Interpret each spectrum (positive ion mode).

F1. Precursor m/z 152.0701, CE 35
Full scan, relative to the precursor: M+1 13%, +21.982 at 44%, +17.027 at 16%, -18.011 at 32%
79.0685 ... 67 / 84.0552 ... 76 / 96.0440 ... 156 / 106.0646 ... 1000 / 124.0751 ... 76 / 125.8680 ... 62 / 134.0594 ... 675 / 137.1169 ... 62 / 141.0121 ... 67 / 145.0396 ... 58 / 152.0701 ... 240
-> Ion C8H10NO2+, likely [M+H]+ of C8H9NO2; structure open. Estimated probability 0.77. RT = 2.4 min.
Peak formulas, by exact mass: m/z 96.0440 C5H6NO+; m/z 106.0646 C7H8N+; m/z 124.0751 C7H10NO+; m/z 134.0594 C8H8NO+; m/z 152.0701 C8H10NO2+ precursor

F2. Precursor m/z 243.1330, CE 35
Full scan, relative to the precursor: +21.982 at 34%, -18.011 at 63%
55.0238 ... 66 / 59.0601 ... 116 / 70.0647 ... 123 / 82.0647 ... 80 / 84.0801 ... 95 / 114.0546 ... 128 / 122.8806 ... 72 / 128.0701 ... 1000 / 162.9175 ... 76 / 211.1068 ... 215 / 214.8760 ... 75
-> Ion C11H19N2O4+, likely [M+H]+ of C11H18N2O4; structure open. Estimated probability 0.97. RT = 2.4 min.
Peak formulas, by exact mass: m/z 59.0601 C2H7N2+; m/z 70.0647 C4H8N+; m/z 82.0647 C5H8N+; m/z 84.0801 C5H10N+; m/z 114.0546 C5H8NO2+; m/z 128.0701 C6H10NO2+; m/z 211.1068 C10H15N2O3+
Candidates for C11H18N2O4 [M+H]+, with the chance of each: COC(=O)N1CCCC1C(=O)N1CCOCC1: 43%; none of these: 57%

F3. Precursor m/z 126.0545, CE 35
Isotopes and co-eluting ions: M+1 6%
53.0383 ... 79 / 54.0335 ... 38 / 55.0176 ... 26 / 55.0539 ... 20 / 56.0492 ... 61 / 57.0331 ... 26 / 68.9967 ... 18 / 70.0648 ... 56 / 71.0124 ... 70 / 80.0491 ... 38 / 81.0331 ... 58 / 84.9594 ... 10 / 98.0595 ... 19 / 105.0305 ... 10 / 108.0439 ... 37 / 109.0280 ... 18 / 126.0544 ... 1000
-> The ion is C6H8NO2+. Estimated probability 1.00. RT = 2.4 min.
Peak formulas, by exact mass: m/z 53.0383 C4H5+; m/z 54.0335 C3H4N+; m/z 55.0176 C3H3O+; m/z 55.0539 C4H7+; m/z 56.0492 C3H6N+; m/z 57.0331 C3H5O+; m/z 68.9967 C3HO2+; m/z 70.0648 C4H8N+; m/z 71.0124 C3H3O2+; m/z 80.0491 C5H6N+; m/z 81.0331 C5H5O+; m/z 98.0595 C5H8NO+; m/z 108.0439 C6H6NO+; m/z 109.0280 C6H5O2+; m/z 126.0544 C6H8NO2+ precursor

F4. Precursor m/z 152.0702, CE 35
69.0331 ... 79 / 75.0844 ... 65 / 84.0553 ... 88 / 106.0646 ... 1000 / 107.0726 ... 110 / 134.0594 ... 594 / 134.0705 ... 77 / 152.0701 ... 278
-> Ion C8H10NO2+, likely [M+H]+ of C8H9NO2; structure open. Estimated probability 0.96. RT = 2.4 min.
Peak formulas, by exact mass: m/z 69.0331 C4H5O+; m/z 106.0646 C7H8N+; m/z 107.0726 C7H9N+•; m/z 134.0594 C8H8NO+; m/z 152.0701 C8H10NO2+ precursor
Candidates for C8H9NO2 [M+H]+, with the chance of each: 2,6-dimethylpyridine-3-carboxylic acid, Cc1ccc(C(=O)O)c(C)n1: 33%; none of these: 67%

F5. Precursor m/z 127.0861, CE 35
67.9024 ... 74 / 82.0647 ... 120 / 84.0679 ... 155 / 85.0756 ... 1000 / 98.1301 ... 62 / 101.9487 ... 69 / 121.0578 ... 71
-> Ion C6H11N2O+, likely [M+H]+ of C6H10N2O; structure open. Estimated probability 0.91. RT = 2.4 min.
Peak formulas, by exact mass: m/z 82.0647 C5H8N+; m/z 85.0756 C4H9N2+

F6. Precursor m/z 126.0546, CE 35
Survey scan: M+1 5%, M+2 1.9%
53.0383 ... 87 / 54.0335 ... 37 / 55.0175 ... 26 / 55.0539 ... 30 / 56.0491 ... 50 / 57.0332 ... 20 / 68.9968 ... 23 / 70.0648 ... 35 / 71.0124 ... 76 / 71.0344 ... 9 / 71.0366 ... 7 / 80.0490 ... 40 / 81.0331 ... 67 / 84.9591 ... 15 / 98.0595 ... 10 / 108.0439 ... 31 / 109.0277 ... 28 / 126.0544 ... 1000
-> The ion is C6H8NO2+. Estimated probability 1.00. RT = 2.5 min.
Peak formulas, by exact mass: m/z 53.0383 C4H5+; m/z 54.0335 C3H4N+; m/z 55.0175 C3H3O+; m/z 55.0539 C4H7+; m/z 56.0491 C3H6N+; m/z 57.0332 C3H5O+; m/z 68.9968 C3HO2+; m/z 70.0648 C4H8N+; m/z 71.0124 C3H3O2+; m/z 80.0490 C5H6N+; m/z 81.0331 C5H5O+; m/z 98.0595 C5H8NO+; m/z 108.0439 C6H6NO+; m/z 109.0277 C6H5O2+; m/z 126.0544 C6H8NO2+ precursor

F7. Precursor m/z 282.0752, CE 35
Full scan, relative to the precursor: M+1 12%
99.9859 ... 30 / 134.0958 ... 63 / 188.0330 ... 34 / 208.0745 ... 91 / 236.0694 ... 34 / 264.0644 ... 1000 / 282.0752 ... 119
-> Ion C16H12NO4+, likely [M+H]+ of C16H11NO4; structure open. Estimated probability 0.96. RT = 2.5 min.
Peak formulas, by exact mass: m/z 208.0745 C14H10NO+; m/z 264.0644 C16H10NO3+; m/z 282.0752 C16H12NO4+ precursor

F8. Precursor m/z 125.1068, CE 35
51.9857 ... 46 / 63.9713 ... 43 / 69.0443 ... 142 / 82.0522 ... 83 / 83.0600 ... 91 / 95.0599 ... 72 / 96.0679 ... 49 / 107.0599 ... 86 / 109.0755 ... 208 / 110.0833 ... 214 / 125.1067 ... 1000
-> The ion is C7H13N2+. Estimated probability 1.00. RT = 2.5 min.
Peak formulas, by exact mass: m/z 69.0443 C3H5N2+; m/z 83.0600 C4H7N2+; m/z 95.0599 C5H7N2+; m/z 109.0755 C6H9N2+; m/z 125.1067 C7H13N2+ precursor

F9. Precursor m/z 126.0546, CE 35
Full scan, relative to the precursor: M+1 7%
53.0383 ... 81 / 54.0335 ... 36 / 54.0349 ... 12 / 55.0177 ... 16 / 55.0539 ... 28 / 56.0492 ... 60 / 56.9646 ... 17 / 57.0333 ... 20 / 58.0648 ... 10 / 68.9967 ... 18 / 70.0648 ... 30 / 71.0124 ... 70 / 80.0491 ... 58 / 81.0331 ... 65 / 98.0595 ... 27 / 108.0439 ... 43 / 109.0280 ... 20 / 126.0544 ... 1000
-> The ion is C6H8NO2+. Estimated probability 1.00. RT = 2.5 min.
Peak formulas, by exact mass: m/z 53.0383 C4H5+; m/z 54.0335 C3H4N+; m/z 55.0177 C3H3O+; m/z 55.0539 C4H7+; m/z 56.0492 C3H6N+; m/z 57.0333 C3H5O+; m/z 68.9967 C3HO2+; m/z 70.0648 C4H8N+; m/z 71.0124 C3H3O2+; m/z 80.0491 C5H6N+; m/z 81.0331 C5H5O+; m/z 98.0595 C5H8NO+; m/z 108.0439 C6H6NO+; m/z 109.0280 C6H5O2+; m/z 126.0544 C6H8NO2+ precursor

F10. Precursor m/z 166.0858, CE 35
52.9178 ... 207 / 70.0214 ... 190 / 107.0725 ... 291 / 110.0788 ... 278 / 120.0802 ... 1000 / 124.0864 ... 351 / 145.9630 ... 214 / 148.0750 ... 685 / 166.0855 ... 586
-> Ion C9H12NO2+, likely [M+H]+ of C9H11NO2; structure open. Estimated probability 0.95. RT = 2.5 min.
Peak formulas, by exact mass: m/z 107.0725 C7H9N+•; m/z 120.0802 C8H10N+; m/z 148.0750 C9H10NO+; m/z 166.0855 C9H12NO2+ precursor
Candidates for C9H11NO2 [M+H]+, with the chance of each: Atrolactamide, CC(O)(C(N)=O)c1ccccc1: 11%; none of these: 89%

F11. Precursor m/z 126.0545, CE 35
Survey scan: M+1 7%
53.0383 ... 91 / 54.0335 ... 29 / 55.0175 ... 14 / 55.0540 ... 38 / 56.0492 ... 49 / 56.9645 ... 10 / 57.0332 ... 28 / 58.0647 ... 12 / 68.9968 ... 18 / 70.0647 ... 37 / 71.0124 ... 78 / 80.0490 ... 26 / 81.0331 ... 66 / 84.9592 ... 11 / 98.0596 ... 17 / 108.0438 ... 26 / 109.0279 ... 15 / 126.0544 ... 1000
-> The ion is C6H8NO2+. Estimated probability 1.00. RT = 2.6 min.
Peak formulas, by exact mass: m/z 53.0383 C4H5+; m/z 54.0335 C3H4N+; m/z 55.0175 C3H3O+; m/z 55.0540 C4H7+; m/z 56.0492 C3H6N+; m/z 57.0332 C3H5O+; m/z 68.9968 C3HO2+; m/z 70.0647 C4H8N+; m/z 71.0124 C3H3O2+; m/z 80.0490 C5H6N+; m/z 81.0331 C5H5O+; m/z 98.0596 C5H8NO+; m/z 108.0438 C6H6NO+; m/z 109.0279 C6H5O2+; m/z 126.0544 C6H8NO2+ precursor

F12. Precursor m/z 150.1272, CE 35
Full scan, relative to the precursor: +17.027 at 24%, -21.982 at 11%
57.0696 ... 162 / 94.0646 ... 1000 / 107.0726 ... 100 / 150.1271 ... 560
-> The ion is C10H16N+. Estimated probability 0.99. RT = 2.6 min.
Peak formulas, by exact mass: m/z 57.0696 C4H9+; m/z 94.0646 C6H8N+; m/z 107.0726 C7H9N+•; m/z 150.1271 C10H16N+ precursor

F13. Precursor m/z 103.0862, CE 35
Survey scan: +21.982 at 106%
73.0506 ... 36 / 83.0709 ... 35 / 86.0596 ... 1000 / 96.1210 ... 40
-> Ion C4H11N2O+, likely [M+H]+ of C4H10N2O; structure open. Estimated probability 0.91. RT = 2.6 min.
Peak formulas, by exact mass: m/z 86.0596 C4H8NO+
Candidates for C4H10N2O [M+H]+, with the chance of each: N-(2-Aminoethyl)acetamide, CC(=O)NCCN: 28%; Gabamide, NCCCC(N)=O: 13%; none of these: 59%

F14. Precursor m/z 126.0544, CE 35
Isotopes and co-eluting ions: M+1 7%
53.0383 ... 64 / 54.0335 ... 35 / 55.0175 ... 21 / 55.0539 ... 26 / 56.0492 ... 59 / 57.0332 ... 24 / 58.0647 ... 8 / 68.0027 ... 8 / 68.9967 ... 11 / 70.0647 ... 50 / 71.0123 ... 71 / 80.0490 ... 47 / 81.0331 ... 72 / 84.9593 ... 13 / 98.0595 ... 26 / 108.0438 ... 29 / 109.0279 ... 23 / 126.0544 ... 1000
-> The ion is C6H8NO2+. Estimated probability 1.00. RT = 2.6 min.
Peak formulas, by exact mass: m/z 53.0383 C4H5+; m/z 54.0335 C3H4N+; m/z 55.0175 C3H3O+; m/z 55.0539 C4H7+; m/z 56.0492 C3H6N+; m/z 57.0332 C3H5O+; m/z 68.9967 C3HO2+; m/z 70.0647 C4H8N+; m/z 71.0123 C3H3O2+; m/z 80.0490 C5H6N+; m/z 81.0331 C5H5O+; m/z 98.0595 C5H8NO+; m/z 108.0438 C6H6NO+; m/z 109.0279 C6H5O2+; m/z 126.0544 C6H8NO2+ precursor

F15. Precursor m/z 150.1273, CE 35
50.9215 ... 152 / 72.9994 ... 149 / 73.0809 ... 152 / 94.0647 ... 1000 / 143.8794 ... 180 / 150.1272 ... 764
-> The ion is C10H16N+. Estimated probability 0.99. RT = 2.6 min.
Peak formulas, by exact mass: m/z 94.0647 C6H8N+; m/z 150.1272 C10H16N+ precursor

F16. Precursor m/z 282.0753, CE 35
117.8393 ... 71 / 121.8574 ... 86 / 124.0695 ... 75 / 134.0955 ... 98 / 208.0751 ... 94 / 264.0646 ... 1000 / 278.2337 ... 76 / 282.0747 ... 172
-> Ion C16H12NO4+, likely [M+H]+ of C16H11NO4; structure open. Estimated probability 0.94. RT = 2.6 min.
Peak formulas, by exact mass: m/z 208.0751 C14H10NO+; m/z 264.0646 C16H10NO3+; m/z 282.0747 C16H12NO4+ precursor

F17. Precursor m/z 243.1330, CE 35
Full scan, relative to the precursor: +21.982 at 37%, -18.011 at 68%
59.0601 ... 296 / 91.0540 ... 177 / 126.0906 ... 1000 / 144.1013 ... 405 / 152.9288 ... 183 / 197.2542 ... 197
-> The ion is C11H19N2O4+. Estimated probability 0.98. RT = 2.7 min.
Peak formulas, by exact mass: m/z 59.0601 C2H7N2+; m/z 91.0540 C7H7+; m/z 126.0906 C7H12NO+; m/z 144.1013 C7H14NO2+

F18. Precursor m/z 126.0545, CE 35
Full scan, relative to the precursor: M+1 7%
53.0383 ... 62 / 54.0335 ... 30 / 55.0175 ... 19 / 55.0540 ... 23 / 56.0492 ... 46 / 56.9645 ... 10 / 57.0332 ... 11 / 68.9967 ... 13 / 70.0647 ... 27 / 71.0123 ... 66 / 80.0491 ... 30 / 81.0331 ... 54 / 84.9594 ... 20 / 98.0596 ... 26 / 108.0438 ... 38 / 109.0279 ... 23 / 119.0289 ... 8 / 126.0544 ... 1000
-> The ion is C6H8NO2+. Estimated probability 1.00. RT = 2.7 min.
Peak formulas, by exact mass: m/z 53.0383 C4H5+; m/z 54.0335 C3H4N+; m/z 55.0175 C3H3O+; m/z 55.0540 C4H7+; m/z 56.0492 C3H6N+; m/z 57.0332 C3H5O+; m/z 68.9967 C3HO2+; m/z 70.0647 C4H8N+; m/z 71.0123 C3H3O2+; m/z 80.0491 C5H6N+; m/z 81.0331 C5H5O+; m/z 98.0596 C5H8NO+; m/z 108.0438 C6H6NO+; m/z 109.0279 C6H5O2+; m/z 126.0544 C6H8NO2+ precursor

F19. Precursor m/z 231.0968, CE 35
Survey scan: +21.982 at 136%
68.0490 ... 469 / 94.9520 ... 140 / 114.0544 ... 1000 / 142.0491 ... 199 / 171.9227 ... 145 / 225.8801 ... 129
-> Ion C9H15N2O5+, likely [M+H]+ of C9H14N2O5; structure open. Estimated probability 0.93. RT = 2.7 min.
Peak formulas, by exact mass: m/z 68.0490 C4H6N+; m/z 114.0544 C5H8NO2+; m/z 142.0491 C6H8NO3+
Candidates for C9H14N2O5 [M+H]+, with the chance of each: COC(=O)CNC(=O)C1CC(O)CN1C=O (in silico): 15%; CC(NC(=O)C1CC(O)CN1C=O)C(=O)O (in silico): 3%; none of these: 82%

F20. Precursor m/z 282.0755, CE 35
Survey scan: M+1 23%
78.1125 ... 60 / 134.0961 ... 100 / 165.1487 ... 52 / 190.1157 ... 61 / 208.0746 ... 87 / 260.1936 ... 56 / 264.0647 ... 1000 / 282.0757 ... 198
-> Ion C16H12NO4+, likely [M+H]+ of C16H11NO4; structure open. Estimated probability 0.94. RT = 2.7 min.
Peak formulas, by exact mass: m/z 208.0746 C14H10NO+; m/z 264.0647 C16H10NO3+; m/z 282.0757 C16H12NO4+ precursor

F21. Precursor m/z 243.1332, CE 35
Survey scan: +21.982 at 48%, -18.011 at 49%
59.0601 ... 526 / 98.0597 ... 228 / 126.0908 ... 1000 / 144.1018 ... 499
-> The ion is C11H19N2O4+. Estimated probability 0.98. RT = 2.7 min.
Peak formulas, by exact mass: m/z 59.0601 C2H7N2+; m/z 98.0597 C5H8NO+; m/z 126.0908 C7H12NO+; m/z 144.1018 C7H14NO2+

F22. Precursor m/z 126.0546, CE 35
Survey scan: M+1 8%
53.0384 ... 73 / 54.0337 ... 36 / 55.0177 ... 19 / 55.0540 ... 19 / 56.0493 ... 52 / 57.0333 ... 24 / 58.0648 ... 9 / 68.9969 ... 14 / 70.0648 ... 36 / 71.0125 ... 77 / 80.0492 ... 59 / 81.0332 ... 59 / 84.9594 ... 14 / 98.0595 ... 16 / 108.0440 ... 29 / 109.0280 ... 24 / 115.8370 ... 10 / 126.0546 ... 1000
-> The ion is C6H8NO2+. Estimated probability 1.00. RT = 2.7 min.
Peak formulas, by exact mass: m/z 53.0384 C4H5+; m/z 54.0337 C3H4N+; m/z 55.0177 C3H3O+; m/z 55.0540 C4H7+; m/z 56.0493 C3H6N+; m/z 57.0333 C3H5O+; m/z 68.9969 C3HO2+; m/z 70.0648 C4H8N+; m/z 71.0125 C3H3O2+; m/z 80.0492 C5H6N+; m/z 81.0332 C5H5O+; m/z 98.0595 C5H8NO+; m/z 108.0440 C6H6NO+; m/z 109.0280 C6H5O2+; m/z 126.0546 C6H8NO2+ precursor

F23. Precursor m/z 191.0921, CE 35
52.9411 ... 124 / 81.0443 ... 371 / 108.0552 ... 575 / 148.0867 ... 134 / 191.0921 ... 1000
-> Ion C9H11N4O+, likely [M+H]+ of C9H10N4O; structure open. Estimated probability 0.92. RT = 2.7 min.
Peak formulas, by exact mass: m/z 81.0443 C4H5N2+; m/z 108.0552 C5H6N3+; m/z 148.0867 C8H10N3+; m/z 191.0921 C9H11N4O+ precursor

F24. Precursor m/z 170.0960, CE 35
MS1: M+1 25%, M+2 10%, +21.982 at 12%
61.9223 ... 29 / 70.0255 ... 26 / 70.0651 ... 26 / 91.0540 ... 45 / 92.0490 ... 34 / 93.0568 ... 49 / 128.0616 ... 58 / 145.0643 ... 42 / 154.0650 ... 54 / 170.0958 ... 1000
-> C12H12N, seen as [M]+; assigned to Cyperquat, C[n+]1ccc(-c2ccccc2)cc1. Estimated probability 0.95. RT = 2.7 min.
Peak formulas, by exact mass: m/z 70.0651 C4H8N+; m/z 91.0540 C7H7+; m/z 92.0490 C6H6N+; m/z 93.0568 C6H7N+•; m/z 128.0616 C10H8+•; m/z 154.0650 C11H8N+; m/z 170.0958 C12H12N+ precursor
Candidates for C12H12N [M]+, with the chance of each: Cyperquat, C[n+]1ccc(-c2ccccc2)cc1: 95%; none of these: 5%

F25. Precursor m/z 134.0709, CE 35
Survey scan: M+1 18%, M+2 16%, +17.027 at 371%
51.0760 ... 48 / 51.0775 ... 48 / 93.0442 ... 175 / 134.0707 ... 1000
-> The ion is C7H8N3+. Estimated probability 0.98. RT = 2.7 min.
Peak formulas, by exact mass: m/z 93.0442 C5H5N2+; m/z 134.0707 C7H8N3+ precursor

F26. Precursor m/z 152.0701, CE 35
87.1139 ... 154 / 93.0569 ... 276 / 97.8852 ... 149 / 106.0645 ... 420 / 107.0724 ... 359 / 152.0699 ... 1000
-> Ion C8H10NO2+, likely [M+H]+ of C8H9NO2; structure open. Estimated probability 0.96. RT = 2.8 min.
Peak formulas, by exact mass: m/z 93.0569 C6H7N+•; m/z 106.0645 C7H8N+; m/z 107.0724 C7H9N+•; m/z 152.0699 C8H10NO2+ precursor
Candidates for C8H9NO2 [M+H]+, with the chance of each: N-Phenylglycine, O=C(O)CNc1ccccc1: 43%; none of these: 57%

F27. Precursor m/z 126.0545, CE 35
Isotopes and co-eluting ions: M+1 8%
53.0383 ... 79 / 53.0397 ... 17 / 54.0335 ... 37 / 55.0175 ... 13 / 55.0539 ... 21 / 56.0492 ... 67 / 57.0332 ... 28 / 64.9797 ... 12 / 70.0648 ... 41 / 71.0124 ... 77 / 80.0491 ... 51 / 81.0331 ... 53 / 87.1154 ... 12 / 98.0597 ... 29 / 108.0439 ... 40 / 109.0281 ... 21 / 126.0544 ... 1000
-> The ion is C6H8NO2+. Estimated probability 1.00. RT = 2.8 min.
Peak formulas, by exact mass: m/z 53.0383 C4H5+; m/z 54.0335 C3H4N+; m/z 55.0175 C3H3O+; m/z 55.0539 C4H7+; m/z 56.0492 C3H6N+; m/z 57.0332 C3H5O+; m/z 70.0648 C4H8N+; m/z 71.0124 C3H3O2+; m/z 80.0491 C5H6N+; m/z 81.0331 C5H5O+; m/z 98.0597 C5H8NO+; m/z 108.0439 C6H6NO+; m/z 109.0281 C6H5O2+; m/z 126.0544 C6H8NO2+ precursor

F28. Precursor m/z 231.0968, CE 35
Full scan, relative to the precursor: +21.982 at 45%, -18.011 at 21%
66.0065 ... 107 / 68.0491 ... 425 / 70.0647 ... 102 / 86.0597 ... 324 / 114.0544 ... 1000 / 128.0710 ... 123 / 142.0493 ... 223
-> Ion C9H15N2O5+, likely [M+H]+ of C9H14N2O5; structure open. Class: Carboxylic acids and derivatives. Estimated probability 0.96. RT = 2.8 min.
Peak formulas, by exact mass: m/z 68.0491 C4H6N+; m/z 70.0647 C4H8N+; m/z 86.0597 C4H8NO+; m/z 114.0544 C5H8NO2+; m/z 142.0493 C6H8NO3+
Candidates for C9H14N2O5 [M+H]+, with the chance of each: COC(=O)CNC(=O)C1CC(O)CN1C=O (in silico): 15%; CC(NC(=O)C1CC(O)CN1C=O)C(=O)O (in silico): 3%; none of these: 82%

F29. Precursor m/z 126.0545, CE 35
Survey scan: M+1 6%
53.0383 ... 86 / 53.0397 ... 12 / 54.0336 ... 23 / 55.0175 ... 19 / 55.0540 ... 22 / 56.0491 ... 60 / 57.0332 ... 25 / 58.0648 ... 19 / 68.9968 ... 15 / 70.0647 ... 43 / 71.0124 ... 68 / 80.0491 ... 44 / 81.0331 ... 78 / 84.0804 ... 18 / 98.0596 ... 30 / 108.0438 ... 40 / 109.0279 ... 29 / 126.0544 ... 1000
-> The ion is C6H8NO2+. Estimated probability 1.00. RT = 2.8 min.
Peak formulas, by exact mass: m/z 53.0383 C4H5+; m/z 54.0336 C3H4N+; m/z 55.0175 C3H3O+; m/z 55.0540 C4H7+; m/z 56.0491 C3H6N+; m/z 57.0332 C3H5O+; m/z 68.9968 C3HO2+; m/z 70.0647 C4H8N+; m/z 71.0124 C3H3O2+; m/z 80.0491 C5H6N+; m/z 81.0331 C5H5O+; m/z 98.0596 C5H8NO+; m/z 108.0438 C6H6NO+; m/z 109.0279 C6H5O2+; m/z 126.0544 C6H8NO2+ precursor

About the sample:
Species: Homo sapiens
Mass spectrometer: Obitrap ID-X Tribrid
Run details: method: HILIC, positive ESI, metabolomics; decomposition stage: Skeletonised; material: tibial bone; clinical group: deceased body donor; time: 219 days post-mortem
Data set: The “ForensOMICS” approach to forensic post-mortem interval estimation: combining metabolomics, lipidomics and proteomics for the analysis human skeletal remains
